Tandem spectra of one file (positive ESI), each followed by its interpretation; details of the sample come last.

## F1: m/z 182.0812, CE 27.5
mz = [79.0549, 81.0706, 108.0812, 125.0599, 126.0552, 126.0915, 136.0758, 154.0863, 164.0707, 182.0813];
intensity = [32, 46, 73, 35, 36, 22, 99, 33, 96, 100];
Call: Likely formula C9H11NO3 ([M+H]+, ion C9H12NO3+). Estimated probability 0.87.

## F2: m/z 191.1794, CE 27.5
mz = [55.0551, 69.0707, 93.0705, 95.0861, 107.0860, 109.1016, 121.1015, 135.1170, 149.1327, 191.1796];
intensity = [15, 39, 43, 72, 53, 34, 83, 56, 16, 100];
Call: Fragment formulas: 121.1015 C9H13+, 95.0861 C7H11+. The ion is C14H23+. Estimated probability 1.00.

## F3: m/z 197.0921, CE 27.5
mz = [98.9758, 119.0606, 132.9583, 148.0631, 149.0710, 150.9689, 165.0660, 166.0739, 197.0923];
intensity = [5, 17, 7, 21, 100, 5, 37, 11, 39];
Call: The ion is C9H13N2O3+. Estimated probability 0.99.
Ranked candidates for C9H12N2O3 [M+H]+: 41% CON=Cc1c(CO)cnc(C)c1O | 59% other

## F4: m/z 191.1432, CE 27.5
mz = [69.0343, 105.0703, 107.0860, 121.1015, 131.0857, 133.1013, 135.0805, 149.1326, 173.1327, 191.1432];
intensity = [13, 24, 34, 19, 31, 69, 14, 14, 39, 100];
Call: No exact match. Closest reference: Dihydrojasmonic Acid, CCCCCC1C(=O)CCC1CC(=O)O ([M+H-2H2O]+ 177.1274), shifted by +14.0157 (+CH2). (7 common, 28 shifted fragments) That gives C13H19O+. Reads as one more CH2 (methylated form or homolog). The link is tentative.

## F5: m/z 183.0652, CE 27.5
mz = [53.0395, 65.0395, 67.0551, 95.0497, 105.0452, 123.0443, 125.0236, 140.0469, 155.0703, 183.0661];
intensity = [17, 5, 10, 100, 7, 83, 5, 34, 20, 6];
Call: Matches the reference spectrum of Syringaldehyde. Formula C9H10O4, ion [M+H]+, structure c1c(C=O)cc(OC)c(O)c1OC.

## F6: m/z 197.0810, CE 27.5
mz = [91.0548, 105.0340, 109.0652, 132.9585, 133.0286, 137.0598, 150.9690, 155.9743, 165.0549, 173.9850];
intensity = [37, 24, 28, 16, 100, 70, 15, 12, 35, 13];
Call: Main product ions: 137.0598 C8H9O2+, 133.0286 C8H5O2+. Likely formula C10H12O4 ([M+H]+, ion C10H13O4+). Estimated probability 0.79.
Ranked candidates for C10H12O4 [M+H]+: 12% 4-[(E)-2-hydroxyethenyl]-2,6-dimethoxyphenol, COc1cc(C=CO)cc(OC)c1O | 88% other

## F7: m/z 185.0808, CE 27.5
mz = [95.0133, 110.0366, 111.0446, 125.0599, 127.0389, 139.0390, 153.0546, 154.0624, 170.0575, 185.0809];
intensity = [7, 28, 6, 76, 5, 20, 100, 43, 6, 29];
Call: Level 2: 3,4,5-Trimethoxyphenol | C9H12O4 | [M+H]+ | COc1cc(O)cc(OC)c1OC.

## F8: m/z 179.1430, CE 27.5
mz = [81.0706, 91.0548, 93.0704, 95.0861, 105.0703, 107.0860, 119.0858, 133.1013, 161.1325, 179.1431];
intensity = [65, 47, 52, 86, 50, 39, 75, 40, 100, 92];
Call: The ion is C12H19O+. Estimated probability 1.00.
Ranked candidates for C12H18O [M+H]+: 11% 2-(cyclohexen-1-yl)cyclohexan-1-one, O=C1CCCCC1C1=CCCCC1 | 89% other

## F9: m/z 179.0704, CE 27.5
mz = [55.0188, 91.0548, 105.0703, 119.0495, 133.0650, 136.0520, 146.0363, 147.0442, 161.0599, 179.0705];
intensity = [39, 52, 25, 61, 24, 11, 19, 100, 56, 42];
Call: Fragment formulas: 161.0599 C10H9O2+, 147.0442 C9H7O2+, 133.0650 C9H9O+, 119.0495 C8H7O+, 105.0703 C8H9+, 91.0548 C7H7+. [M+H]+, C10H10O3, COc1cc(C=CC=O)ccc1O, Coniferyl aldehyde [level 2].

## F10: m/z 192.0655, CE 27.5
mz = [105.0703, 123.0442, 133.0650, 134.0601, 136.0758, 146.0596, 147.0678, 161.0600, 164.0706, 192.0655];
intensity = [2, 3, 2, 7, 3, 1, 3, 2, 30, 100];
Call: The ion is C10H10NO3+. Estimated probability 0.99.

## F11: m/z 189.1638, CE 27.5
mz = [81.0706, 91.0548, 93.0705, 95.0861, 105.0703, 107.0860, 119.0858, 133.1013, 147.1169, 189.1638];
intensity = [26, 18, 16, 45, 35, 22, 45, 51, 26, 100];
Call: The ion is C14H21+. Estimated probability 1.00.

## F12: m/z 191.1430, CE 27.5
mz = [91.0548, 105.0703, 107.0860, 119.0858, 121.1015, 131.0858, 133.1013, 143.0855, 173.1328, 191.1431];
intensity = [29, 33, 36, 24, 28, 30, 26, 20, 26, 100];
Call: The ion is C13H19O+. Estimated probability 1.00.
Ranked candidates for C13H18O [M+H]+: 22% 4-(2,6,6-trimethylcyclohex-2-en-1-ylidene)but-3-en-2-one, CC(=O)C=C=C1C(C)=CCCC1(C)C | 8% 4-(6,6-dimethyl-2-bicyclo[3.1.1]hept-2-enyl)but-3-en-2-one, CC(=O)C=CC1=CCC2CC1C2(C)C | 70% other

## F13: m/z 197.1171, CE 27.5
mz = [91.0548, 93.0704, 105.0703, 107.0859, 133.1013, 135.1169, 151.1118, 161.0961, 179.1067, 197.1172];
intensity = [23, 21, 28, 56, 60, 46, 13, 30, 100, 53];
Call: [M+H]+, C11H16O3, CC1(C)CC(O)CC2(C)OC(=O)C=C12, Loliolide [level 2].

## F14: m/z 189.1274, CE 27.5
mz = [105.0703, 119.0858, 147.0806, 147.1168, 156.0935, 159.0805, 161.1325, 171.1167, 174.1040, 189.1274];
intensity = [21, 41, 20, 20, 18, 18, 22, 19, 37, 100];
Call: Main product ions: 161.1325 C12H17+, 119.0858 C9H11+, 105.0703 C8H9+. The ion is C13H17O+. Estimated probability 1.00.

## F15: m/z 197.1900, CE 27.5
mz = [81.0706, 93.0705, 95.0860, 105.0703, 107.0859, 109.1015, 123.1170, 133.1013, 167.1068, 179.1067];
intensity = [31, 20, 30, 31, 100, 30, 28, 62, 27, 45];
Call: The ion is C13H25O+. Estimated probability 0.99.
Ranked candidates for C13H24O [M+H]+: 33% 6,10-Dimethylundec-9-en-2-one, CC(=O)CCCC(C)CCC=C(C)C | 8% 2,5,5,8a-tetramethyl-3,4,4a,6,7,8-hexahydro-2H-chromene, CC1CCC2C(C)(C)CCCC2(C)O1 | 7% 2,2,6-trimethyl-5-(3-methylbut-2-enyl)oxane, CC(C)=CCC1CCC(C)(C)OC1C | 52% other

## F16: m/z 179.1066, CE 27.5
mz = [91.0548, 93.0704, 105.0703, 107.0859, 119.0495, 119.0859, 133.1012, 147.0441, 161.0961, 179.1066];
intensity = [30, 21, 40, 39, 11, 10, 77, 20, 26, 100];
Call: Fragment formulas: 161.0961 C11H13O+, 133.1012 C10H13+, 107.0859 C8H11+, 105.0703 C8H9+, 93.0704 C7H9+, 91.0548 C7H7+. Likely formula C11H14O2 ([M+H]+, ion C11H15O2+). Estimated probability 0.76.
Ranked candidates: 19% Loliolide, CC1(C)CC(O)CC2(C)OC(=O)C=C12 as [M+H-H2O]+ | 4% 4a,7-dimethyl-6,8a-dihydro-5H-chromen-2-one, CC1=CC2OC(=O)C=CC2(C)CC1 as [M+H]+ | 77% other

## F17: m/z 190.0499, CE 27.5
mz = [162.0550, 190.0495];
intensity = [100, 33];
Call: Likely formula C10H7NO3 ([M+H]+, ion C10H8NO3+). Estimated probability 0.99.
Ranked candidates for C10H7NO3 [M+H]+: 30% Kynurenic acid, O=C(O)c1cc(=O)c2ccccc2[nH]1 | 6% 8-hydroxy-2-quinolinecarboxylic acid, O=C(O)c1ccc2cccc(O)c2n1 | 64% other

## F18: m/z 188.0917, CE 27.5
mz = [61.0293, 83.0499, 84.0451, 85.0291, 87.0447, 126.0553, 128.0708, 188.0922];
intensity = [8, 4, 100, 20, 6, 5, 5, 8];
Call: The ion is C8H14NO4+. Estimated probability 1.00.

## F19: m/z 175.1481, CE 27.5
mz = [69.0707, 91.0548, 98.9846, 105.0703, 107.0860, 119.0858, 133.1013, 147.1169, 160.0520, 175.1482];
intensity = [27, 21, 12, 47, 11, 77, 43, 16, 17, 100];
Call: The ion is C13H19+. Estimated probability 1.00.
Ranked candidates for C13H20O [M+H-H2O]+: 12% 2,5,5-trimethyl-1,3,6,7-tetrahydronaphthalen-2-ol, CC1(O)CC=C2C(=CCCC2(C)C)C1 | 3% CC1=CC2=CC(O)CC(C)(C)C2CC1 (in silico) | 85% other

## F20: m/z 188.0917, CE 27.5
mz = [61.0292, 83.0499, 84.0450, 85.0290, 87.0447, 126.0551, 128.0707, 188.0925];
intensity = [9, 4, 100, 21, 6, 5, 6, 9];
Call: The ion is C8H14NO4+. Estimated probability 1.00.

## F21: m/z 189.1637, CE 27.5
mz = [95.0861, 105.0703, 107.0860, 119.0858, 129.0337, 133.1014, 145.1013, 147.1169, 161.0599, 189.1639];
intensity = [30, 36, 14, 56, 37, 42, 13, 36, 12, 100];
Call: Peaks explained: 147.1169 C11H15+, 133.1014 C10H13+, 119.0858 C9H11+, 107.0860 C8H11+, 105.0703 C8H9+, 95.0861 C7H11+. The ion is C14H21+. Estimated probability 1.00.

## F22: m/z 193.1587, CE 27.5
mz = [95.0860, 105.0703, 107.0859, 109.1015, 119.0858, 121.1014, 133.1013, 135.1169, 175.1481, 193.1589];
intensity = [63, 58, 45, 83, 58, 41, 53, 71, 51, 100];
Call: The ion is C13H21O+. Estimated probability 1.00.
Ranked candidates for C13H20O [M+H]+: 12% Ionone, CC(=O)C=CC1C(C)=CCCC1(C)C | 88% other

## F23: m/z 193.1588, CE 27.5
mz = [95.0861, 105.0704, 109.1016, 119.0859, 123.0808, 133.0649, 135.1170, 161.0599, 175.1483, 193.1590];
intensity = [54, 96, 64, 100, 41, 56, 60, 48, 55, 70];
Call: The ion is C13H21O+. Estimated probability 1.00.
Ranked candidates for C13H20O [M+H]+: 12% Ionone, CC(=O)C=CC1C(C)=CCCC1(C)C | 88% other

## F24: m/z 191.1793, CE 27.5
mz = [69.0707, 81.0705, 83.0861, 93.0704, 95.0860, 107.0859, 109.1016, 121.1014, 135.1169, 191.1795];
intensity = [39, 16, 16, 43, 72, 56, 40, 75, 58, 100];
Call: The ion is C14H23+. Estimated probability 1.00.

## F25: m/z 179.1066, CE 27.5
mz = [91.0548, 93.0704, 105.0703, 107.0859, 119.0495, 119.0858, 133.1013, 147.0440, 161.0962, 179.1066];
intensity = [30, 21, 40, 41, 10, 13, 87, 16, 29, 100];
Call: Likely formula C11H14O2 ([M+H]+, ion C11H15O2+). Estimated probability 0.77.
Ranked candidates: 19% Loliolide, CC1(C)CC(O)CC2(C)OC(=O)C=C12 as [M+H-H2O]+ | 4% 4a,7-dimethyl-6,8a-dihydro-5H-chromen-2-one, CC1=CC2OC(=O)C=CC2(C)CC1 as [M+H]+ | 77% other

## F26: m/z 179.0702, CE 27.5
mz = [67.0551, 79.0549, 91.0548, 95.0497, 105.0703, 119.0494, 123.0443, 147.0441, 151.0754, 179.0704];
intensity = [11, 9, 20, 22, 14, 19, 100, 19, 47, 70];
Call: Likely formula C10H10O3 ([M+H]+, ion C10H11O3+). Estimated probability 0.85.

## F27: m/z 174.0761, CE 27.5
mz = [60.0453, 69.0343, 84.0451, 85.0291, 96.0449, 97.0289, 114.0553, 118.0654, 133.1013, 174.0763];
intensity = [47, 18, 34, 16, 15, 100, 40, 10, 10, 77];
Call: The ion is C7H12NO4+. Class: Organooxygen compounds. Estimated probability 1.00.

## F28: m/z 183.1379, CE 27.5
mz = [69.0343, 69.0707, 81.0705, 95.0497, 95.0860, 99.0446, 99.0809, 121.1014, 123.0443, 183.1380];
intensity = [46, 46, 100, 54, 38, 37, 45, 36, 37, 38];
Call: The ion is C11H19O2+. Estimated probability 1.00.
Ranked candidates: 11% 6-(3-hexenyl)tetrahydro-2H-pyran-2-one, CCC=CCCC1CCCC(=O)O1 as [M+H]+ | 8% CC(O)CCCCCC1CCC(=O)O1 as [M+H-H2O]+ (in silico) | 3% 4-Hydroxy-4-methyl-7-decenoic acid gamma-lactone, CCC=CCCC1(C)CCC(=O)O1 as [M+H]+ | 78% other

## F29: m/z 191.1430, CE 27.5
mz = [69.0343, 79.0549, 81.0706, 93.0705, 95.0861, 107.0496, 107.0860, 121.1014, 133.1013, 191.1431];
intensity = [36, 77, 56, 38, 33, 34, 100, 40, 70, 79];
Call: The ion is C13H19O+. Estimated probability 1.00.

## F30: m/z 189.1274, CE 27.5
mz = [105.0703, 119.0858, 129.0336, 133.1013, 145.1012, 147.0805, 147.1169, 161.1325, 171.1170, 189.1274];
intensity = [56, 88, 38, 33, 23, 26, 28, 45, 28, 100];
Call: The ion is C13H17O+. Estimated probability 1.00.

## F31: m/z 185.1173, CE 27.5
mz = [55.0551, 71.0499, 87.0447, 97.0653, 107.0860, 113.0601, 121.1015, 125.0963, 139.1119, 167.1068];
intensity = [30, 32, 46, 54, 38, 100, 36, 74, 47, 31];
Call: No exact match. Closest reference: 3-hydroxy-4-decenoic acid, CCCCCC=CC(O)CC(=O)O ([M+H-H2O]+ 169.1223), shifted by +15.9949 (+O). 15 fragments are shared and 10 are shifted. That gives C10H17O3+. The scaffold is a hypothesis.

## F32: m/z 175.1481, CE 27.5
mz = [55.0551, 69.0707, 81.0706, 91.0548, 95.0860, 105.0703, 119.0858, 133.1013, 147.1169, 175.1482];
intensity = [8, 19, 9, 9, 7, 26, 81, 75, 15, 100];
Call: The ion is C13H19+. Estimated probability 1.00.
Ranked candidates for C13H20O [M+H-H2O]+: 12% 2,5,5-trimethyl-1,3,6,7-tetrahydronaphthalen-2-ol, CC1(O)CC=C2C(=CCCC2(C)C)C1 | 3% CC1=CC2=CC(O)CC(C)(C)C2CC1 (in silico) | 85% other

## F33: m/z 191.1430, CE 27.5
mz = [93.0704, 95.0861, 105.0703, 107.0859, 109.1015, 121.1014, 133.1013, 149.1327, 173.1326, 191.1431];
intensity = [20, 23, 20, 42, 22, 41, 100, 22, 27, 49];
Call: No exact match. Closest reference: Dihydrojasmonic Acid, CCCCCC1C(=O)CCC1CC(=O)O ([M+H-2H2O]+ 177.1274), shifted by +14.0157 (+CH2). (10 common, 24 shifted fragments) Ion formula C13H19O+. Most simply one more CH2 (methylated form or homolog), position undetermined. The link is tentative.

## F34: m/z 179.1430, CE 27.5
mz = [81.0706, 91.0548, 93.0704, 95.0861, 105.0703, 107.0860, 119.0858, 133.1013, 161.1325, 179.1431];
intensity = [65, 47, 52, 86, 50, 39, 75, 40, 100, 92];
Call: The ion is C12H19O+. Estimated probability 1.00.
Ranked candidates for C12H18O [M+H]+: 11% 2-(cyclohexen-1-yl)cyclohexan-1-one, O=C1CCCCC1C1=CCCCC1 | 89% other

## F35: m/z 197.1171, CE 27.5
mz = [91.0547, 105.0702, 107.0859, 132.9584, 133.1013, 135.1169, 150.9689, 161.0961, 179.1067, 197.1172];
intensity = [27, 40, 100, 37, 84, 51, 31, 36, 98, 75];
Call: Assigned ions: 179.1067 C11H15O2+, 133.1013 C10H13+, 107.0859 C8H11+. Tentative: Loliolide (C11H16O3, [M+H]+), CC1(C)CC(O)CC2(C)OC(=O)C=C12, or a close isomer.

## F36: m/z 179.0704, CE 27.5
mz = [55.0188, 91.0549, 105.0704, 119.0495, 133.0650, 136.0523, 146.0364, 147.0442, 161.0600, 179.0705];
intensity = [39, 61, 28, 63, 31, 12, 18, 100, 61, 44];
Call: Putatively Coniferyl aldehyde (C10H10O3, [M+H]+): COc1cc(C=CC=O)ccc1O.

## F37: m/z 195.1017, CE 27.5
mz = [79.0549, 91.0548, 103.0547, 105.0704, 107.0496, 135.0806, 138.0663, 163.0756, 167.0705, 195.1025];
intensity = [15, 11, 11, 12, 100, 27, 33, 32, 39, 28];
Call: Main product ions: 167.0705 C9H11O3+, 163.0756 C10H11O2+, 135.0806 C9H11O+, 107.0496 C7H7O+, 105.0704 C8H9+, 79.0549 C6H7+. The ion is C11H15O3+. Estimated probability 1.00.
Ranked candidates for C11H14O3 [M+H]+: 15% 2,6-Dimethoxy-4-(1-propenyl)phenol, CC=Cc1cc(OC)c(O)c(OC)c1 | 85% other

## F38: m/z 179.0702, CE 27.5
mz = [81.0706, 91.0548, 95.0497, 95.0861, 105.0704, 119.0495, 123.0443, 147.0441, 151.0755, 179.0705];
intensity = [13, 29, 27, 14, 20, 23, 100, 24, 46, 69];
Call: The ion is C10H11O3+. Estimated probability 1.00.

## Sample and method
Study organism: Ilex latifolia
Instrument: Q Exactive
Dataset: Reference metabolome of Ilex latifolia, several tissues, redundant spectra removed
